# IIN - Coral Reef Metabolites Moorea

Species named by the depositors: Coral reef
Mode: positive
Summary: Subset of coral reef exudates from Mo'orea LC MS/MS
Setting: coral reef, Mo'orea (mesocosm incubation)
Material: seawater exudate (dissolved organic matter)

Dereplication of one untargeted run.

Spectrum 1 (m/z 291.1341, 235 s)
124.076 41 C7H10NO+
145.101 8 C11H13+
157.101 9 C12H13+
181.086 11 C10H13O3+
245.129 87 C14H17N2O2+ (CH2O2 lost)
246.112 13
273.123 38 C15H17N2O3+ (H2O lost)
273.158 9
274.105 13
291.133 100 C15H19N2O4+ (precursor)
Assignment: The ion is C15H19N2O4+.

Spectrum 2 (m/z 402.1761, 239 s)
89.060 100 C4H9O2+
133.086 75 C6H13O3+
177.113 28 C8H17O4+
283.174 13
303.122 17 C17H19O5+ (CH9NO4 lost)
321.134 15 C17H21O6+ (CH7NO3 lost)
327.201 13
349.129 18 C18H21O7+ (2 H2O + NH3 lost)
367.140 19 C18H23O8+ (H2O + NH3 lost)
402.178 19 C18H28NO9+ (precursor)
Assignment: Ion C18H28NO9+, likely [M+NH4]+ of C18H24O9; structure open.

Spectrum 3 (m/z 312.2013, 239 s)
83.049 12 C5H7O+
85.029 10 C4H5O2+
87.044 100 C4H7O2+
89.060 10 C4H9O2+
111.044 14 C6H7O2+
129.055 11 C6H9O3+
143.070 17 C7H11O3+
161.081 10 C7H13O4+
175.097 27
203.091 21
Assignment: Ion C13H30NO7+, likely [M+NH4]+ of C13H26O7; structure open.

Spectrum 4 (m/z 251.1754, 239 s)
163.123 3 C10H15N2+ (C4H8O2 lost)
164.131 2
205.170 15 C13H21N2+ (CH2O2 lost)
233.165 65 C14H21N2O+ (H2O lost)
251.176 100 C14H23N2O2+ (precursor)
Assignment: Ion C14H23N2O2+, likely [M+H]+ of C14H22N2O2; structure open.

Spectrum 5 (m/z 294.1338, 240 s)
99.044 3
161.084 4
188.071 23 C11H10NO2+
189.079 4
202.086 5 C12H12NO2+ (C3H8O3 lost)
230.081 8 C13H12NO3+ (C2H8O2 lost)
234.113 3
262.108 100 C14H16NO4+ (CH4O lost)
276.159 5
294.133 21 C15H20NO5+ (precursor)
Assignment: Ion C15H20NO5+, likely [M+H]+ of C15H19NO5; structure open.

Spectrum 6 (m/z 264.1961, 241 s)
98.097 8 C6H12N+
107.086 5 C8H11+
121.101 19 C9H13+
123.117 4 C9H15+
124.112 10 C8H14N+
149.096 6 C10H13O+
167.107 5 C10H15O2+ (C6H11N lost)
220.206 3 C15H26N+ (CO2 lost)
246.186 2 C16H24NO+ (H2O lost)
264.196 100 C16H26NO2+ (precursor)
Assignment: The ion is C16H26NO2+.

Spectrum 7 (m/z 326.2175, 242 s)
87.044 3
89.060 23 C4H9O2+
99.044 4 C5H7O2+
115.075 100 C6H11O2+
133.086 16 C6H13O3+
159.102 6 C8H15O3+
177.112 4
308.113 5
308.151 4
Assignment: Ion C14H32NO7+, likely [M+NH4]+ of C14H28O7; structure open.
Chance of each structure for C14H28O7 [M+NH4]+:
- CC(=O)CCOCCOCCOCCOCCOCCO (0.41)
- C=COCCOCCOCCOCCOCCOCCO (0.26)
- CCCC(=O)OCCOCCOCCOCCOCCO (0.03)
- not listed (0.30)

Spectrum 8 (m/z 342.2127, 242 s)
87.044 100 C4H7O2+
89.060 18 C4H9O2+
127.075 23 C7H11O2+
157.086 7 C8H13O3+
229.155 8
256.191 7
298.238 18
307.120 11
307.175 8 C14H27O7+ (H2O + NH3 lost)
325.128 7
Assignment: Ion C14H32NO8+, likely [M+NH4]+ of C14H28O8; structure open.
Chance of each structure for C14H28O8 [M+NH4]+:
- formylmethyl hexaethylene glycol, O=CCOCCOCCOCCOCCOCCOCCO (0.21)
- not listed (0.79)

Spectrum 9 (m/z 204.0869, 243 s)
84.044 4
112.039 89 C5H6NO2+ (C3H8O3 lost)
126.055 6 C6H8NO2+ (C2H6O3 lost)
128.071 3
138.055 7 C7H8NO2+ (CH6O3 lost)
140.034 4 C6H6NO3+ (C2H8O2 lost)
144.066 100 C6H10NO3+ (C2H4O2 lost)
172.061 18 C7H10NO4+ (CH4O lost)
Assignment: The ion is C8H14NO5+.

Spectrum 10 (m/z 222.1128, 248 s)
134.060 3
148.112 4 C10H14N+ (C2H2O3 lost)
176.107 8 C11H14NO+ (CH2O2 lost)
177.091 3
178.123 3
194.118 85 C11H16NO2+ (CO lost)
204.103 3
204.139 8
205.086 3 C12H13O3+ (NH3 lost)
222.113 100 C12H16NO3+ (precursor)
Assignment: The ion is C12H16NO3+.

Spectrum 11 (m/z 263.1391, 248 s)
81.070 4 C6H9+
105.070 3 C8H9+
119.086 5 C9H11+
152.070 11 C8H10NO2+
157.101 4 C12H13+
171.117 5 C13H15+ (CH4N2O3 lost)
175.112 5 C12H15O+ (C2H4N2O2 lost)
217.123 8
245.121 6
263.139 100 C14H19N2O3+ (precursor)
Assignment: The ion is C14H19N2O3+. This ion alone may not settle the call.

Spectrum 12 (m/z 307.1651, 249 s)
119.086 2
145.102 3 C11H13+
157.101 2
173.096 3 C12H13O+
229.136 8
243.139 2
261.162 8
275.139 10 C15H19N2O3+ (CH4O lost)
289.155 70 C16H21N2O3+ (H2O lost)
307.165 100 C16H23N2O4+ (precursor)
Assignment: Ion C16H23N2O4+, likely [M+H]+ of C16H22N2O4; structure open.

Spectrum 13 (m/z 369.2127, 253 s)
89.060 29 C4H9O2+
127.076 100 C7H11O2+
133.086 28 C6H13O3+
157.086 27 C8H13O3+
241.122 13
263.150 25
287.126 21
305.138 19
333.132 16
351.146 20
Assignment: Ion C16H33O9+, likely [M+H]+ of C16H32O9; structure open.

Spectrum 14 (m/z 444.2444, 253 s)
81.034 11 C5H5O+
97.028 76 C5H5O2+
99.044 20 C5H7O2+
111.044 31 C6H7O2+
113.060 14 C6H9O2+
141.055 29 C7H9O3+
155.070 27 C8H11O3+
173.081 100 C8H13O4+
187.097 12 C9H15O4+
205.107 26 C9H17O5+
Assignment: Ion C18H38NO11+, likely [M+NH4]+ of C18H34O11; structure open.
Chance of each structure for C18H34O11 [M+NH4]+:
- COCC1OC(OC2C(COC)OC(O)C(OC)C2OC)C(OC)C(OC)C1O (0.27)
- COCC1OC(OC2C(CO)OC(O)C(OC)C2OC)C(OC)C(OC)C1OC (0.06)
- not listed (0.67)

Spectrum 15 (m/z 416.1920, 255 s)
89.060 100 C4H9O2+
133.086 89 C6H13O3+
317.138 27 C18H21O5+ (CH9NO4 lost)
335.112 31 C17H19O7+ (C2H11NO2 lost)
335.149 29 C18H23O6+ (CH7NO3 lost)
363.107 34
363.145 31 C19H23O7+ (2 H2O + NH3 lost)
371.228 27
381.113 35
381.159 31
Assignment: Ion C19H30NO9+, likely [M+NH4]+ of C19H26O9; structure open.

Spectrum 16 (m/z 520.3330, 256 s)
87.044 9 C4H7O2+
89.060 100 C4H9O2+
131.070 3 C6H11O3+
133.086 67 C6H13O3+
177.112 19 C8H17O4+
221.139 3 C10H21O5+
503.306 10 C22H47O12+ (NH3 lost)
Assignment: Level 2: undecaethylene glycol | C22H46O12 | [M+NH4]+ | OCCOCCOCCOCCOCCOCCOCCOCCOCCOCCOCCO A positional isomer or stereoisomer could give the same spectrum.

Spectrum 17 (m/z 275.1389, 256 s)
122.060 28 C7H8NO+
136.076 10 C8H10NO+
159.117 13 C12H15+
161.096 14 C11H13O+
187.112 10 C13H15O+ (C2H4N2O2 lost)
188.107 17 C12H14NO+ (C3H5NO2 lost)
204.139 28 C13H18NO+ (C2HNO2 lost)
230.118 54 C14H16NO2+ (CH3NO lost)
232.133 15 C14H18NO2+ (HNCO lost)
275.139 100 C15H19N2O3+ (precursor)
Assignment: The ion is C15H19N2O3+.

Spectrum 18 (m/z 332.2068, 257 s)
85.029 86 C4H5O2+
97.101 22 C7H13+
125.096 37 C8H13O+
171.102 24 C9H15O3+
189.112 100 C9H17O4+
233.117 16 C14H17O3+ (C2H13NO3 lost)
273.132 29
279.122 22
297.097 16
297.133 22
Assignment: acylcarnitine; CAR 9:1;O2; C16H29NO6; [M+H]+. The places of the oxygens and of any double bond are not determined.

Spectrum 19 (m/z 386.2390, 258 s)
87.044 65 C4H7O2+
89.060 26 C4H9O2+
127.075 100 C7H11O2+
133.086 21 C6H13O3+
157.086 19 C8H13O3+
305.138 13
333.133 14
351.145 18
351.201 29 C16H31O8+ (H2O + NH3 lost)
386.238 31 C16H36NO9+ (precursor)
Assignment: Ion C16H36NO9+, likely [M+NH4]+ of C16H32O9; structure open.

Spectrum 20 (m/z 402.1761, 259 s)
257.118 32 C16H17O3+
275.128 31 C16H19O4+
285.113 34 C17H17O4+
303.122 70 C17H19O5+ (CH9NO4 lost)
321.133 83 C17H21O6+ (CH7NO3 lost)
339.143 47 C17H23O7+ (CH5NO2 lost)
349.128 78 C18H21O7+ (2 H2O + NH3 lost)
349.165 38
367.139 100 C18H23O8+ (H2O + NH3 lost)
385.150 37 C18H25O9+ (NH3 lost)
Assignment: Ion C18H28NO9+, likely [M+NH4]+ of C18H24O9; structure open.

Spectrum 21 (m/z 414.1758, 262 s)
287.127 30 C17H19O4+
315.123 49 C18H19O5+ (CH9NO4 lost)
315.159 31
333.133 72 C18H21O6+ (CH7NO3 lost)
343.118 29 C19H19O6+ (H9NO3 lost)
351.144 42 C18H23O7+ (CH5NO2 lost)
361.128 61 C19H21O7+ (2 H2O + NH3 lost)
361.166 30
379.139 100 C19H23O8+ (H2O + NH3 lost)
397.150 56 C19H25O9+ (NH3 lost)
Assignment: Ion C19H28NO9+, likely [M+NH4]+ of C19H24O9; structure open.

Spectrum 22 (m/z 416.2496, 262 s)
81.070 7 C6H9+
87.044 10 C4H7O2+
89.060 100 C4H9O2+
99.081 31 C6H11O+
117.055 56 C5H9O3+
133.086 65 C6H13O3+
177.112 22 C8H17O4+
283.175 12 C12H27O7+
399.261 40
416.252 7 C17H38NO10+ (precursor)
Assignment: Ion C17H38NO10+, likely [M+NH4]+ of C17H34O10; structure open.
Chance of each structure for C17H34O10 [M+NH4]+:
- O=C(O)CCOCCOCCOCCOCCOCCOCCOCCO (0.10)
- COC(=O)COCCOCCOCCOCCOCCOCCOCCO (0.09)
- not listed (0.81)

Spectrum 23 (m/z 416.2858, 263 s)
89.060 100 C4H9O2+
99.081 39 C6H11O+
117.055 14 C5H9O3+
133.086 67 C6H13O3+
177.112 23 C8H17O4+
283.175 16 C12H27O7+
363.145 13
381.111 10
381.159 11
399.259 56 C18H39O9+ (NH3 lost)
Assignment: Ion C18H42NO9+, likely [M+NH4]+ of C18H38O9; structure open.

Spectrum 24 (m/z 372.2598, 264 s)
81.070 35 C6H9+
87.044 20 C4H7O2+
89.060 100 C4H9O2+
99.081 51 C6H11O+
133.086 45 C6H13O3+
143.107 52 C8H15O2+
177.112 29 C8H17O4+
195.123 36 C8H19O5+
337.128 31
355.233 75 C16H35O8+ (NH3 lost)
Assignment: Ion C16H38NO8+, likely [M+NH4]+ of C16H34O8; structure open.

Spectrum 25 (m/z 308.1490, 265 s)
77.006 4
94.032 4
230.118 20 C14H16NO2+ (C2H6O3 lost)
258.133 5 C12H20NO5+ (C4H2 lost)
262.145 8 C15H20NO3+ (CH2O2 lost)
276.122 36
290.139 81 C16H20NO4+ (H2O lost)
290.175 7
290.211 6
308.149 100 C16H22NO5+ (precursor)
Assignment: Ion C16H22NO5+, likely [M+H]+ of C16H21NO5; structure open.

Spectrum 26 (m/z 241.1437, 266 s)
85.029 15 C4H5O2+
101.023 71 C4H5O3+
107.086 16 C8H11+
109.065 12 C7H9O+
121.065 11 C8H9O+
121.101 16 C9H13+
123.117 28 C9H15+
165.091 18 C10H13O2+ (C3H8O2 lost)
223.133 100 C13H19O3+ (H2O lost)
241.144 44 C13H21O4+ (precursor)
Assignment: Ion C13H21O4+, likely [M+H]+ of C13H20O4; structure open.

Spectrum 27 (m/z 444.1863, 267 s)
127.076 48 C7H11O2+
141.055 53 C7H9O3+
317.139 50 C18H21O5+
345.134 78 C19H21O6+ (CH9NO4 lost)
363.145 77 C19H23O7+ (CH7NO3 lost)
373.126 53
381.158 39
391.139 87 C20H23O8+ (2 H2O + NH3 lost)
409.149 100 C20H25O9+ (H2O + NH3 lost)
427.159 42 C20H27O10+ (NH3 lost)
Assignment: Ion C20H30NO10+, likely [M+NH4]+ of C20H26O10; structure open.

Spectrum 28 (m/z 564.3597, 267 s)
87.044 11 C4H7O2+
89.060 100 C4H9O2+
131.071 4 C6H11O3+
133.086 71 C6H13O3+
177.112 22 C8H17O4+
221.139 3 C10H21O5+
547.333 9 C24H51O13+ (NH3 lost)
Assignment: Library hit: dodecaethylene glycol; C24H50O13; [M+NH4]+; OCCOCCOCCOCCOCCOCCOCCOCCOCCOCCOCCOCCO. Regioisomers cannot be ruled out by MS2.

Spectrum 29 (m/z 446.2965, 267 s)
89.060 80 C4H9O2+
103.075 100 C5H11O2+
133.086 65 C6H13O3+
147.102 45 C7H15O3+
177.112 19 C8H17O4+
365.121 9
365.162 7
393.156 14
411.173 8
429.270 19 C19H41O10+ (NH3 lost)
Assignment: Ion C19H44NO10+, likely [M+NH4]+ of C19H40O10; structure open. Likely class: Organooxygen compounds.
Chance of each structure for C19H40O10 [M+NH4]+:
- nonaethylene glycol monomethyl ether, COCCOCCOCCOCCOCCOCCOCCOCCOCCO (0.25)
- not listed (0.75)

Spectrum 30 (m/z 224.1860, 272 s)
99.081 4 C6H11O+
117.091 17 C6H13O2+
131.107 100 C7H15O2+ (C3H11NO2 lost)
175.133 3
189.149 5 C10H21O3+ (H2O + NH3 lost)
207.159 33 C10H23O4+ (NH3 lost)
Assignment: Ion C10H26NO4+, likely [M+NH4]+ of C10H22O4; structure open. Likely class: Organooxygen compounds.
Chance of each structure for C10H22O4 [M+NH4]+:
- COCC(C)OCC(C)OCC(C)O (0.08)
- 3-[3-(3-methoxypropoxy)propoxy]propan-1-ol, COCCCOCCCOCCCO (0.07)
- 1-[1-(2-methoxypropoxy)propan-2-yloxy]propan-2-ol, COC(C)COCC(C)OCC(C)O (0.07)
- 1-[2-(2-methoxypropoxy)propoxy]propan-2-ol, COC(C)COC(C)COCC(C)O (0.03)
- not listed (0.75)
